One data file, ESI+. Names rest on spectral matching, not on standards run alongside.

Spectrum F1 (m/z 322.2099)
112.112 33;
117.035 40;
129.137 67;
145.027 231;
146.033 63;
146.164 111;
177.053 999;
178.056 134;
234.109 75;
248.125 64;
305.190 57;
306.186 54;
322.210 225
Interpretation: C17H28N3O3+; most likely C17H27N3O3 as [M+H]+. No structure assigned. Class: Phenols. (p = 1.00). Retention time: 1.3 min.
Structure candidates for C17H27N3O3 [M+H]+, most likely first: 0.30 COc1cc(C=CC(=O)NCCCCNCCCN)ccc1O; 0.07 COc1cc(C=CC(=O)NCCCNCCCCN)ccc1O (in silico); 0.63 not listed
Peaks: 117.035 C8H5O+; 146.164 C7H20N3+ (loss of C10H8O3); 322.210 C17H28N3O3+ precursor

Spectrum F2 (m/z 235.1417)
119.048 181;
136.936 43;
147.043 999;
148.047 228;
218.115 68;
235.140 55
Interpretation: C13H19N2O2+; most likely C13H18N2O2 as [M+H]+. No structure assigned. (p = 0.99). Retention time: 1.6 min.
Structure candidates for C13H18N2O2 [M+H]+, most likely first: 0.30 Coumaroyl putrescin, NCCCCNC(=O)C=Cc1ccc(O)cc1; 0.70 not listed
Peaks: 119.048 C8H7O+ (loss of C5H12N2O); 147.043 C9H7O2+ (loss of C4H12N2)

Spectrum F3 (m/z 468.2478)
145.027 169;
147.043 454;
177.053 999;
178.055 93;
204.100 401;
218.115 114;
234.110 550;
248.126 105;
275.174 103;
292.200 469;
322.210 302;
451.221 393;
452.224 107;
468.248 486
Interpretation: Ion formula C26H34N3O5+; adduct and structure open. (p = 1.00). Retention time: 3.0 min.
Peaks: 234.110 C8H16N3O5+; 248.126 C9H18N3O5+; 275.174 C16H23N2O2+ (loss of C10H11NO3); 322.210 C17H28N3O3+ (loss of C9H6O2); 451.221 C26H31N2O5+ (loss of NH3); 468.248 C26H34N3O5+ precursor

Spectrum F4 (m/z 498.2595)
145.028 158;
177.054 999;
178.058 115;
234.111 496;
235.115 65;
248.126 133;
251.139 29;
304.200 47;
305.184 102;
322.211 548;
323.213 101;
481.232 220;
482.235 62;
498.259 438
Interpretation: Ion formula C27H36N3O6+; adduct and structure open. Class: Phenols. (p = 1.00). Retention time: 3.0 min.
Peaks: 145.028 C9H5O2+; 177.054 C10H9O3+; 234.111 C13H16NO3+; 304.200 C17H26N3O2+ (loss of C10H10O4); 322.211 C17H28N3O3+ (loss of C10H8O3); 481.232 C27H33N2O6+ (loss of NH3); 498.259 C27H36N3O6+ precursor

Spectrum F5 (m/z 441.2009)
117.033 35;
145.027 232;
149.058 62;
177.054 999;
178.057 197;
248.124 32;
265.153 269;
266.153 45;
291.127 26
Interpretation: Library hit: Diferuloyl putrescine; C24H28N2O6; [M+H]+; COc1cc(C=CC(=O)NCCCCNC(=O)C=Cc2ccc(O)c(OC)c2)ccc1O. (Phenols). Retention time: 3.6 min.
Peaks: 117.033 C8H5O+; 149.058 C9H9O2+; 177.054 C10H9O3+ feruloyl acylium; 265.153 C14H21N2O3+ (loss of C10H8O3); 266.153 C18H20NO+ (loss of C6H9NO5)

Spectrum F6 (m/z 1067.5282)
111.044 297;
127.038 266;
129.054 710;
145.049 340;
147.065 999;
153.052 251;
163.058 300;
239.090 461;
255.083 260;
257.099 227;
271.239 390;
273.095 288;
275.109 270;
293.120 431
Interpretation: Ion formula C50H83O24+; adduct and structure open. Class: Prenol lipids. (p = 0.99). Retention time: 3.8 min.
Peaks: 111.044 C6H7O2+; 127.038 C6H7O3+; 129.054 C6H9O3+; 145.049 C6H9O4+; 147.065 C6H11O4+; 239.090 C12H15O5+; 273.095 C12H17O7+

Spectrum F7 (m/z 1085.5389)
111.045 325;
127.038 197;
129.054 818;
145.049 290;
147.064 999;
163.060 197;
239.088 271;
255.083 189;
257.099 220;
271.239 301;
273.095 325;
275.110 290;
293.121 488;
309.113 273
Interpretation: [M+H]+ of C50H84O25. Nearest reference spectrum Capsianoside ii, C=CC(C)(CCC=C(C)CCC=C(C)CCC=C(C)COC1OC(C)C(O)C(OC2OC(COC3OC(C)C(O)C(O)C3O)C(O)C(O)C2O)C1O)OC1OC(CO)C(O)C(O)C1OC1OC(CO)C(O)C(O)C1O; the fit is partial, so an isomer is as likely. Retention time: 3.8 min.
Peaks: 127.038 C6H7O3+; 129.054 C6H9O3+; 145.049 C6H9O4+; 147.064 C6H11O4+; 163.060 C6H11O5+; 273.095 C12H17O7+; 293.121 C12H21O8+

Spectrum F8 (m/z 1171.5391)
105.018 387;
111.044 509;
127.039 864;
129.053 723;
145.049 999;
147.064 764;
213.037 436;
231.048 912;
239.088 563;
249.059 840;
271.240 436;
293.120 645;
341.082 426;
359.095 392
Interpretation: Ion formula C53H87O28+; adduct and structure open. Class: Prenol lipids. (p = 0.91). Retention time: 3.9 min.
Peaks: 105.018 C3H5O4+; 111.044 C6H7O2+; 127.039 C6H7O3+; 129.053 C6H9O3+; 145.049 C6H9O4+; 147.064 C6H11O4+; 231.048 C9H11O7+; 249.059 C9H13O8+; 271.240 C20H31+; 293.120 C12H21O8+; 341.082 C22H13O4+; 359.095 C15H19O10+

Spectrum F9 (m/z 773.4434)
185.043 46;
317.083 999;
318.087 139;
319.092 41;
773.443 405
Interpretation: Ion formula C41H66NaO12+; adduct and structure open. Class: Prenol lipids. (p = 0.91). Retention time: 5.0 min.
Structure candidates for C41H66O12 [M+Na]+, most likely first: 0.06 CC1(C)CCC2(C(=O)OC3OC(COC4OCC(O)C(O)C4O)C(O)C(O)C3O)CCC3(C)C(=CCC4C5(C)CCC(O)C(C)(C)C5CCC43C)C2C1; 0.04 CC1(C)CCC2(C(=O)O)CCC3(C)C(=CCC4C5(C)CCC(OC6OC(COC7OC(CO)C(O)C7O)C(O)C(O)C6O)C(C)(C)C5CCC43C)C2C1; 0.90 not listed

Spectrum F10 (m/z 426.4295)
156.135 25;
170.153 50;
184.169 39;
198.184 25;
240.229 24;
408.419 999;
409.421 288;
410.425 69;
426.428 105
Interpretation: C27H56NO2+; most likely C27H55NO2 as [M+H]+. No structure assigned. Class: Fatty Acyls. (p = 0.97). Retention time: 9.4 min.
Structure candidates for C27H55NO2 [M+H]+, most likely first: 0.06 CCCCCNC(=O)CCCCCCCCCCCCCCCCCCCCCO (in silico); 0.05 CCCCCCCCCCCCCCCCCCCC(O)CC(=O)NCCCCC (in silico); 0.03 CCCCCCCCCC(O)CCCCCCCCCCCC(=O)NCCCCC (in silico); 0.86 not listed
Peaks: 170.153 C10H20NO+; 408.419 C27H54NO+ (loss of H2O); 426.428 C27H56NO2+ precursor

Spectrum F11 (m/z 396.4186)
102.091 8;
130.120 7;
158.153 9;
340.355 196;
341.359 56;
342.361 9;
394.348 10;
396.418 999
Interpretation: C26H54NO+; most likely C26H53NO as [M+H]+. No structure assigned. (p = 0.93). Retention time: 9.9 min.
Structure candidates for C26H53NO [M+H]+, most likely first: 0.42 N-(2-methylpropyl)docosanamide, CCCCCCCCCCCCCCCCCCCCCC(=O)NCC(C)C; 0.15 N-butyldocosanamide, CCCCCCCCCCCCCCCCCCCCCC(=O)NCCCC; 0.43 not listed
Peaks: 102.091 C5H12NO+; 158.153 C9H20NO+; 340.355 C22H46NO+ (loss of C4H8); 396.418 C26H54NO+ precursor

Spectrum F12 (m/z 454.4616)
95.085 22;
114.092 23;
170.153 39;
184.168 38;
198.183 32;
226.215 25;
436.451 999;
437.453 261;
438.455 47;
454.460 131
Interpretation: C29H60NO2+; most likely C29H59NO2 as [M+H]+. No structure assigned. Class: Fatty Acyls. (p = 0.97). Retention time: 10.0 min.
Structure candidates for C29H59NO2 [M+H]+, most likely first: 0.13 CCCCCCCCCCCCCCCCCCCCCC(O)CC(=O)NCCCCC (in silico); 0.08 CCCCCNC(=O)CCCCCCCCCCCCCCCCCCCCCCCO (in silico); 0.79 not listed
Peaks: 436.451 C29H58NO+ (loss of H2O); 454.460 C29H60NO2+ precursor

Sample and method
Organism or sample type: Capsicum annuum
MS platform: maXis
Method: maXis QTOF, C18, positive mode
Material: flower
Dataset: 3D Nightshade MaXis
Keywords: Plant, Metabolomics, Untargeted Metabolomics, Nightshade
